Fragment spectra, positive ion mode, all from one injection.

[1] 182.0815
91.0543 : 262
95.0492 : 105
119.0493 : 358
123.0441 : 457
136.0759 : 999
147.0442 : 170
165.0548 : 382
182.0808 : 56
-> Composition C9H12NO3+; not identified further. Likely class: Carboxylic acids and derivatives. Confidence 1.00. RT = 0.4 min.
Peak formulas, by exact mass: 182.0808 C9H12NO3+ precursor | 165.0548 C9H9O3+ (loss of NH3) | 147.0442 C9H7O2+ (loss of H2O + NH3) | 136.0759 C8H10NO+ (loss of CH2O2) | 123.0441 C7H7O2+ (loss of C2H5NO) | 119.0493 C8H7O+ (loss of CH5NO2) | 95.0492 C6H7O+ (loss of C3H5NO2) | 91.0543 C7H7+ (loss of C2H5NO3)

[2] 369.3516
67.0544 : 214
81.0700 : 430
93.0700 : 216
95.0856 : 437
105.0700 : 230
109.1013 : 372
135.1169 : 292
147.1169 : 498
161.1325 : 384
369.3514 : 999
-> Composition C27H45+; not identified further. Likely class: Steroids and steroid derivatives. Confidence 1.00. RT = 0.0 min.
Peak formulas, by exact mass: 369.3514 C27H45+ precursor | 161.1325 C12H17+ | 147.1169 C11H15+ | 135.1169 C10H15+ | 109.1013 C8H13+ | 105.0700 C8H9+ | 95.0856 C7H11+ | 93.0700 C7H9+ | 81.0700 C6H9+ | 67.0544 C5H7+

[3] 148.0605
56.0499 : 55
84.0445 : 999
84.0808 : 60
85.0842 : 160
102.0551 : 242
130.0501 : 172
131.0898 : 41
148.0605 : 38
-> Putatively glutamic acid (C5H9NO4, [M+H]+): OC(=O)CCC(N)C(=O)O. Class: Organic acids and derivatives > Carboxylic acids and derivatives. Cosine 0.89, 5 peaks. RT = 0.4 min.
Peak formulas, by exact mass: 148.0605 C5H10NO4+ precursor | 130.0501 C5H8NO3+ (loss of H2O) | 102.0551 C4H8NO2+ (loss of CH2O2) | 84.0445 C4H6NO+ (loss of CH2O2 + H2O) | 56.0499 C3H6N+ (loss of C2H4O4)

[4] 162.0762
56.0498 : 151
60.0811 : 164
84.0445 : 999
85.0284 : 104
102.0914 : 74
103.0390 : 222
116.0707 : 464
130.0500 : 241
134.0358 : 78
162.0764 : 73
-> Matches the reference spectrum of Glutamic acid gamma methyl ester. Formula C6H11NO4, ion [M+H]+, structure COC(=O)CCC(N)C(=O)O. No standard was run, so an isomer is possible. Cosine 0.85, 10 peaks. RT = 0.4 min.
Peak formulas, by exact mass: 162.0764 C6H12NO4+ precursor | 130.0500 C5H8NO3+ (loss of CH4O) | 116.0707 C5H10NO2+ (loss of CH2O2) | 103.0390 C4H7O3+ (loss of C2H5NO) | 85.0284 C4H5O2+ (loss of C2H7NO2) | 84.0445 C4H6NO+ (loss of C2H6O3) | 56.0498 C3H6N+ (loss of C3H6O4)

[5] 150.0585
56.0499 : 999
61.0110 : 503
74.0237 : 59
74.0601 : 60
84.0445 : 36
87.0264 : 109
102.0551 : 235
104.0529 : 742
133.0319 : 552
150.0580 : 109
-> Putatively Methionine (C5H11NO2S, [M+H]+): S(C)CCC(N)C(=O)O Stereochemistry is not determined. Belongs to Organic acids and derivatives / Carboxylic acids and derivatives. RT = 0.8 min.
Peak formulas, by exact mass: 150.0580 C5H12NO2S+ precursor | 133.0319 C5H9O2S+ (loss of NH3) | 104.0529 C4H10NS+ (loss of CH2O2) | 102.0551 C4H8NO2+ (loss of CH4S) | 87.0264 C4H7S+ (loss of CH5NO2) | 84.0445 C4H6NO+ (loss of CH6OS) | 74.0601 C3H8NO+ (loss of C2H4OS) | 74.0237 C2H4NO2+ (loss of C3H8S) | 61.0110 C2H5S+ (loss of C3H7NO2) | 56.0499 C3H6N+ (loss of C2H6O2S)

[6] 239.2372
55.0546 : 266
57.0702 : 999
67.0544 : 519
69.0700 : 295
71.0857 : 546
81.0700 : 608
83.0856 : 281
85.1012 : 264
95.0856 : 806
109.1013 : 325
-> Composition C16H31O+; not identified further. Likely class: Fatty Acyls. Confidence 1.00. RT = 0.0 min.
Peak formulas, by exact mass: 109.1013 C8H13+ (loss of C8H18O) | 95.0856 C7H11+ (loss of C9H20O) | 85.1012 C6H13+ (loss of C10H18O) | 83.0856 C6H11+ (loss of C10H20O) | 81.0700 C6H9+ (loss of C10H22O) | 71.0857 C5H11+ (loss of C11H20O) | 69.0700 C5H9+ (loss of C11H22O) | 67.0544 C5H7+ (loss of C11H24O) | 57.0702 C4H9+ (loss of C12H22O) | 55.0546 C4H7+ (loss of C12H24O)

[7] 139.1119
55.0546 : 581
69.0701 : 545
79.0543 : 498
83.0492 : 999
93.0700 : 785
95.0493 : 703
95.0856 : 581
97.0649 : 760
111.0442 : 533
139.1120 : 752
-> Formula only (level 4): ion C9H15O+; adduct uncertain. RT = 0.0 min.
Peak formulas, by exact mass: 139.1120 C9H15O+ precursor | 97.0649 C6H9O+ (loss of C3H6) | 95.0856 C7H11+ (loss of C2H4O) | 95.0493 C6H7O+ (loss of C3H8) | 93.0700 C7H9+ (loss of C2H6O) | 83.0492 C5H7O+ (loss of C4H8) | 79.0543 C6H7+ (loss of C3H8O) | 69.0701 C5H9+ (loss of C4H6O) | 55.0546 C4H7+ (loss of C5H8O)

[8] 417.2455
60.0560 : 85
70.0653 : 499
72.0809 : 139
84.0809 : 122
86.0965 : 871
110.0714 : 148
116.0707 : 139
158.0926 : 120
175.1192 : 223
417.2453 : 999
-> Ion C17H33N6O6+, likely [M+H]+ of C17H32N6O6; structure open. Likely class: Polypeptides. Confidence 0.98. RT = 0.7 min.
Peak formulas, by exact mass: 417.2453 C17H33N6O6+ precursor | 175.1192 C6H15N4O2+ | 158.0926 C6H12N3O2+ | 116.0707 C5H10NO2+ | 110.0714 C5H8N3+ | 86.0965 C5H12N+ | 84.0809 C5H10N+ | 72.0809 C4H10N+ | 70.0653 C4H8N+

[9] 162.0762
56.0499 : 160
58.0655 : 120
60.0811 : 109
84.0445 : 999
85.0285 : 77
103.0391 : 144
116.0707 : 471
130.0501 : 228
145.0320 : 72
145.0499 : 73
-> C6H11NO4, [M+H]+: Glutamic acid gamma methyl ester or an isomer (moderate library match). OC(=O)C(N)CCC(=O)OC. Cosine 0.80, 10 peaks. RT = 0.6 min.
Peak formulas, by exact mass: 145.0499 C6H9O4+ (loss of NH3) | 130.0501 C5H8NO3+ (loss of CH4O) | 116.0707 C5H10NO2+ (loss of CH2O2) | 103.0391 C4H7O3+ (loss of C2H5NO) | 85.0285 C4H5O2+ (loss of C2H7NO2) | 84.0445 C4H6NO+ (loss of C2H6O3) | 56.0499 C3H6N+ (loss of C3H6O4)

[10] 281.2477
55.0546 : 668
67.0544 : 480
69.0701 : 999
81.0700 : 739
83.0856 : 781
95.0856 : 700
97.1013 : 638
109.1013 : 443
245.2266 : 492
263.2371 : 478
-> Composition C18H33O2+; not identified further. Likely class: Fatty Acyls. Confidence 1.00. RT = 0.0 min.
Peak formulas, by exact mass: 263.2371 C18H31O+ (loss of H2O) | 245.2266 C18H29+ (loss of 2 H2O) | 109.1013 C8H13+ (loss of C10H20O2) | 97.1013 C7H13+ (loss of C11H20O2) | 95.0856 C7H11+ (loss of C11H22O2) | 83.0856 C6H11+ (loss of C12H22O2) | 81.0700 C6H9+ | 69.0701 C5H9+ | 67.0544 C5H7+ | 55.0546 C4H7+

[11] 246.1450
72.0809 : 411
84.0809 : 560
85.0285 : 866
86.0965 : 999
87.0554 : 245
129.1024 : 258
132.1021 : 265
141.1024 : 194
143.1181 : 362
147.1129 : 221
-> Ion C10H20N3O4+, likely [M+H]+ of C10H19N3O4; structure open. Likely class: Carboxylic acids and derivatives. Confidence 0.99. RT = 0.9 min.
Peak formulas, by exact mass: 147.1129 C6H15N2O2+ (loss of C4H5NO2) | 143.1181 C7H15N2O+ (loss of C3H5NO3) | 141.1024 C7H13N2O+ (loss of C3H7NO3) | 132.1021 C6H14NO2+ (loss of C4H6N2O2) | 129.1024 C6H13N2O+ (loss of C4H7NO3) | 87.0554 C3H7N2O+ (loss of C7H13NO3) | 86.0965 C5H12N+ (loss of C5H8N2O4) | 85.0285 C4H5O2+ (loss of C6H15N3O2) | 84.0809 C5H10N+ (loss of C5H10N2O4) | 72.0809 C4H10N+ (loss of C6H10N2O4)

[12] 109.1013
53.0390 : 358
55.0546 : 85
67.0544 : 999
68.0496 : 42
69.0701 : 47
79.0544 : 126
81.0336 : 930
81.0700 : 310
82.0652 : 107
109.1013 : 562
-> Composition C8H13+; not identified further. Confidence 1.00. RT = 1.0 min.
Peak formulas, by exact mass: 109.1013 C8H13+ precursor | 81.0700 C6H9+ (loss of C2H4) | 79.0544 C6H7+ (loss of C2H6) | 69.0701 C5H9+ (loss of C3H4) | 67.0544 C5H7+ (loss of C3H6) | 55.0546 C4H7+ (loss of C4H6) | 53.0390 C4H5+ (loss of C4H8)

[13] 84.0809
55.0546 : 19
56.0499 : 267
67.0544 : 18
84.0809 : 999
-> Composition C5H10N+; not identified further. Confidence 1.00. RT = 0.5 min.
Peak formulas, by exact mass: 84.0809 C5H10N+ precursor | 67.0544 C5H7+ (loss of NH3) | 56.0499 C3H6N+ (loss of C2H4) | 55.0546 C4H7+ (loss of CH3N)
Structure candidates, most likely first: Prolinol, OCC1CCCN1 as [M+H-H2O]+ (0.14) | piperidin-3-ol, OC1CCCNC1 as [M+H-H2O]+ (0.10) | Tetrahydropyridine, C1=CNCCC1 as [M+H]+ (0.05) | none of these (0.71)

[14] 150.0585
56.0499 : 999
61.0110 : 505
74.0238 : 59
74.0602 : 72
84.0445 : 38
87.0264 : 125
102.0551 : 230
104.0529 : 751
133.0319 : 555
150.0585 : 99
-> Methionine, C5H11NO2S, [M+H]+, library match (level 2). SMILES NC(CCSC)C(=O)O. Compound class: Carboxylic acids and derivatives. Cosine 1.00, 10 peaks. RT = 0.5 min.
Peak formulas, by exact mass: 150.0585 C5H12NO2S+ precursor | 133.0319 C5H9O2S+ (loss of NH3) | 104.0529 C4H10NS+ (loss of CH2O2) | 102.0551 C4H8NO2+ (loss of CH4S) | 87.0264 C4H7S+ (loss of CH5NO2) | 84.0445 C4H6NO+ (loss of CH6OS) | 74.0602 C3H8NO+ (loss of C2H4OS) | 74.0238 C2H4NO2+ (loss of C3H8S) | 61.0110 C2H5S+ (loss of C3H7NO2) | 56.0499 C3H6N+ (loss of C2H6O2S)

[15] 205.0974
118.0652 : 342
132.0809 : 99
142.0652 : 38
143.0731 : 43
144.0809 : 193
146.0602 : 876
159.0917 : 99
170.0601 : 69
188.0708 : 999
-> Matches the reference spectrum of Tryptophan. Formula C11H12N2O2, ion [M+H]+, structure NC(Cc1c[nH]c2ccccc12)C(=O)O. Compound class: Organoheterocyclic compounds > Indoles and derivatives. RT = 0.8 min.
Peak formulas, by exact mass: 188.0708 C11H10NO2+ (loss of NH3) | 170.0601 C11H8NO+ (loss of H2O + NH3) | 159.0917 C10H11N2+ tryptophan immonium | 146.0602 C9H8NO+ (loss of C2H5NO) | 144.0809 C10H10N+ (loss of CH3NO2) | 142.0652 C10H8N+ (loss of CH5NO2) | 132.0809 C9H10N+ (loss of C2H3NO2) | 118.0652 C8H8N+ (loss of C3H5NO2)

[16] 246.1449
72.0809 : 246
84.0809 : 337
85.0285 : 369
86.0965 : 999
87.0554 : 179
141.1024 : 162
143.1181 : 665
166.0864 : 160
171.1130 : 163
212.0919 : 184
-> Ion C10H20N3O4+, likely [M+H]+ of C10H19N3O4; structure open. Likely class: Carboxylic acids and derivatives. Confidence 0.99. RT = 0.7 min.
Peak formulas, by exact mass: 171.1130 C8H15N2O2+ (loss of C2H5NO2) | 166.0864 C9H12NO2+ (loss of CH8N2O2) | 143.1181 C7H15N2O+ (loss of C3H5NO3) | 141.1024 C7H13N2O+ (loss of C3H7NO3) | 87.0554 C3H7N2O+ (loss of C7H13NO3) | 86.0965 C5H12N+ (loss of C5H8N2O4) | 85.0285 C4H5O2+ (loss of C6H15N3O2) | 84.0809 C5H10N+ (loss of C5H10N2O4) | 72.0809 C4H10N+ (loss of C6H10N2O4)

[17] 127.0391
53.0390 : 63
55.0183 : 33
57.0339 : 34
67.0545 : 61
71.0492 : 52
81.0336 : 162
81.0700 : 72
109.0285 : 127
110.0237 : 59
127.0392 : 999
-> Composition C6H7O3+; not identified further. Confidence 1.00. RT = 0.2 min.
Peak formulas, by exact mass: 127.0392 C6H7O3+ precursor | 109.0285 C6H5O2+ (loss of H2O) | 81.0336 C5H5O+ (loss of CH2O2) | 71.0492 C4H7O+ (loss of C2O2) | 57.0339 C3H5O+ (loss of C3H2O2) | 55.0183 C3H3O+ (loss of C3H4O2) | 53.0390 C4H5+ (loss of C2H2O3)

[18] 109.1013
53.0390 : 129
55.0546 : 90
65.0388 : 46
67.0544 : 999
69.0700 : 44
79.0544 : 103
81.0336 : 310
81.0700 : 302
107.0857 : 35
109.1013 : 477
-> Composition C8H13+; not identified further. Confidence 1.00. RT = 0.2 min.
Peak formulas, by exact mass: 109.1013 C8H13+ precursor | 81.0700 C6H9+ (loss of C2H4) | 79.0544 C6H7+ (loss of C2H6) | 69.0700 C5H9+ (loss of C3H4) | 67.0544 C5H7+ (loss of C3H6) | 65.0388 C5H5+ (loss of C3H8) | 55.0546 C4H7+ (loss of C4H6) | 53.0390 C4H5+ (loss of C4H8)

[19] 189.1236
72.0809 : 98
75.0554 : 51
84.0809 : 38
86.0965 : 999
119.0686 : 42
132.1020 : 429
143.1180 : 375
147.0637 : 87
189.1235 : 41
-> Composition C8H17N2O3+; not identified further. Likely class: Carboxylic acids and derivatives. Confidence 1.00. RT = 0.8 min.
Peak formulas, by exact mass: 189.1235 C8H17N2O3+ precursor | 143.1180 C7H15N2O+ (loss of CH2O2) | 132.1020 C6H14NO2+ (loss of C2H3NO) | 86.0965 C5H12N+ (loss of C3H5NO3) | 75.0554 C2H7N2O+ (loss of C6H10O2) | 72.0809 C4H10N+ (loss of C4H7NO3)

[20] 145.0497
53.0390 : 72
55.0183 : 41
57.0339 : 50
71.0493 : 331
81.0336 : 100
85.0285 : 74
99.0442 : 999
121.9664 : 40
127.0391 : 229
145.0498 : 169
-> Composition C6H9O4+; not identified further. Confidence 1.00. RT = 0.9 min.
Peak formulas, by exact mass: 145.0498 C6H9O4+ precursor | 127.0391 C6H7O3+ (loss of H2O) | 99.0442 C5H7O2+ (loss of CH2O2) | 85.0285 C4H5O2+ (loss of C2H4O2) | 81.0336 C5H5O+ (loss of CH2O2 + H2O) | 71.0493 C4H7O+ (loss of C2H2O3) | 57.0339 C3H5O+ (loss of C3H4O3) | 55.0183 C3H3O+ (loss of C3H6O3) | 53.0390 C4H5+ (loss of C2H4O4)

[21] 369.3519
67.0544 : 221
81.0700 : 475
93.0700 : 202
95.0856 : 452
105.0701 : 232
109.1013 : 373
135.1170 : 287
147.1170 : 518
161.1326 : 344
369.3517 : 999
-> Formula only (level 4): ion C27H45+; adduct uncertain. RT = 0.9 min.
Peak formulas, by exact mass: 369.3517 C27H45+ precursor | 161.1326 C12H17+ | 147.1170 C11H15+ | 135.1170 C10H15+ | 109.1013 C8H13+ | 105.0701 C8H9+ | 95.0856 C7H11+ | 93.0700 C7H9+ | 81.0700 C6H9+ | 67.0544 C5H7+

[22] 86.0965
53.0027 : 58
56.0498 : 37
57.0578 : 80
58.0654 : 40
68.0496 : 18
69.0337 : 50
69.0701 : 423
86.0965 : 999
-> Composition C5H12N+; not identified further. May be an in-source fragment. Confidence 1.00. RT = 0.6 min.
Peak formulas, by exact mass: 86.0965 C5H12N+ precursor | 69.0701 C5H9+ (loss of NH3) | 58.0654 C3H8N+ (loss of C2H4) | 56.0498 C3H6N+ (loss of C2H6)

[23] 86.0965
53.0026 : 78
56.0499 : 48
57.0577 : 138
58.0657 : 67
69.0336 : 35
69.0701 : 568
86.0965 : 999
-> Composition C5H12N+; not identified further. Confidence 1.00. RT = 0.4 min.
Peak formulas, by exact mass: 86.0965 C5H12N+ precursor | 69.0701 C5H9+ (loss of NH3) | 58.0657 C3H8N+ (loss of C2H4) | 56.0499 C3H6N+ (loss of C2H6)

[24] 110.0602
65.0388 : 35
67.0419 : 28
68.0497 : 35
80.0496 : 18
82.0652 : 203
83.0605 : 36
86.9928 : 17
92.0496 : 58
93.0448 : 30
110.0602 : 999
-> Composition C6H8NO+; not identified further. Confidence 1.00. RT = 0.8 min.
Peak formulas, by exact mass: 110.0602 C6H8NO+ precursor | 92.0496 C6H6N+ (loss of H2O) | 82.0652 C5H8N+ (loss of CO) | 80.0496 C5H6N+ (loss of CH2O) | 68.0497 C4H6N+ (loss of C2H2O) | 65.0388 C5H5+ (loss of CH3NO)

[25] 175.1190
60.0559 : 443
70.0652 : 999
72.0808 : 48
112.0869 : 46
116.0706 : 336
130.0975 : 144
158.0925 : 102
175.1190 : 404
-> [M+H]+, C6H14N4O2, C(CCNC(=N)N)C(N)C(=O)O, Arginine [level 2] Regioisomers cannot be ruled out by MS2. Compound class: Carboxylic acids and derivatives. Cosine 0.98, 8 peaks. RT = 0.2 min.
Peak formulas, by exact mass: 175.1190 C6H15N4O2+ precursor | 158.0925 C6H12N3O2+ (loss of NH3) | 130.0975 C5H12N3O+ (loss of CH3NO) | 116.0706 C5H10NO2+ (loss of CH5N3) | 112.0869 C5H10N3+ (loss of CH5NO2) | 72.0808 C4H10N+ (loss of C2H5N3O2) | 70.0652 C4H8N+ (loss of C2H7N3O2)

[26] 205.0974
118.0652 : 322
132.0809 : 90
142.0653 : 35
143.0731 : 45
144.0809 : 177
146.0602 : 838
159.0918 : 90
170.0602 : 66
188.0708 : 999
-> Neutral formula C11H12N2O2 ([M+H]+); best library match Tryptophan, SMILES C(c1c[nH]c2ccccc12)C(N)C(=O)O. Isomers are not excluded. (Indoles and derivatives). RT = 1.0 min.
Peak formulas, by exact mass: 188.0708 C11H10NO2+ (loss of NH3) | 170.0602 C11H8NO+ (loss of H2O + NH3) | 159.0918 C10H11N2+ tryptophan immonium | 146.0602 C9H8NO+ (loss of C2H5NO) | 144.0809 C10H10N+ (loss of CH3NO2) | 142.0653 C10H8N+ (loss of CH5NO2) | 132.0809 C9H10N+ (loss of C2H3NO2) | 118.0652 C8H8N+ (loss of C3H5NO2)

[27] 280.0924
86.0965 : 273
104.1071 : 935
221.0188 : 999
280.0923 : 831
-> Level 2: Glycero-3-phosphocholine | C8H20NO6P | [M+Na]+ | C[N+](C)(C)CCOP(=O)([O-])OCC(O)CO. Class: Lipids and lipid-like molecules / Glycerophospholipids. RT = 0.3 min.
Peak formulas, by exact mass: 280.0923 C8H20NNaO6P+ precursor | 221.0188 C5H11NaO6P+ (loss of C3H9N) | 104.1071 C5H14NO+ choline | 86.0965 C5H12N+ (loss of C3H8NaO6P)

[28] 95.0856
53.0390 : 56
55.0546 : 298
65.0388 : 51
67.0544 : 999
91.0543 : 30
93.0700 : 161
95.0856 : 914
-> Composition C7H11+; not identified further. Confidence 1.00. RT = 0.2 min.
Peak formulas, by exact mass: 95.0856 C7H11+ precursor | 67.0544 C5H7+ (loss of C2H4) | 65.0388 C5H5+ (loss of C2H6) | 55.0546 C4H7+ (loss of C3H4) | 53.0390 C4H5+ (loss of C3H6)

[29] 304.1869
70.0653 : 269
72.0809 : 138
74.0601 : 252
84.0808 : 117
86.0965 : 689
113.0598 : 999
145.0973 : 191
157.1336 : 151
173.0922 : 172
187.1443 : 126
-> Ion C13H26N3O5+, likely [M+H]+ of C13H25N3O5; structure open. Confidence 0.99. RT = 0.8 min.
Peak formulas, by exact mass: 187.1443 C9H19N2O2+ (loss of C4H7NO3) | 173.0922 C7H13N2O3+ (loss of C6H13NO2) | 157.1336 C8H17N2O+ (loss of C5H9NO4) | 145.0973 C6H13N2O2+ (loss of C7H13NO3) | 113.0598 C6H9O2+ (loss of C7H17N3O3) | 86.0965 C5H12N+ | 84.0808 C5H10N+ | 74.0601 C3H8NO+ | 72.0809 C4H10N+ | 70.0653 C4H8N+
Structure candidates for C13H25N3O5 [M+H]+, most likely first: Thr-Ala-Ile, CCC(C)C(NC(=O)C(C)NC(=O)C(N)C(C)O)C(=O)O (0.23) | Ala-Thr-Ile, CCC(C)C(NC(=O)C(NC(=O)C(C)N)C(C)O)C(=O)O (0.03) | none of these (0.74)

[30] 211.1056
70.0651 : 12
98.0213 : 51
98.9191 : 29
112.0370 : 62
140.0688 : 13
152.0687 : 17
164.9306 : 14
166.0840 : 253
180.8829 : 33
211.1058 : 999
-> Ion C8H16N2NaO3+, likely [M+Na]+ of C8H16N2O3; structure open. Confidence 0.93. RT = 0.3 min.
Peak formulas, by exact mass: 211.1058 C8H16N2NaO3+ precursor | 166.0840 C7H13NNaO2+ (loss of CH3NO) | 152.0687 C6H11NNaO2+ (loss of C2H5NO) | 140.0688 C5H11NNaO2+ (loss of C3H5NO) | 112.0370 C3H7NNaO2+ (loss of C5H9NO) | 98.0213 C2H5NNaO2+ (loss of C6H11NO) | 70.0651 C4H8N+ (loss of C4H8NNaO3)

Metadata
Organism: Mus musculus
Acquired on: Q Exactive
Method: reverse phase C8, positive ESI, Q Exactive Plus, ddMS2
Time: 12 days post infection
Material: cecum tissue
Health: Chagas disease
Treatment: Trypanosoma cruzi infection
Study: Mice GIMap Large-Intestine Positive
Repository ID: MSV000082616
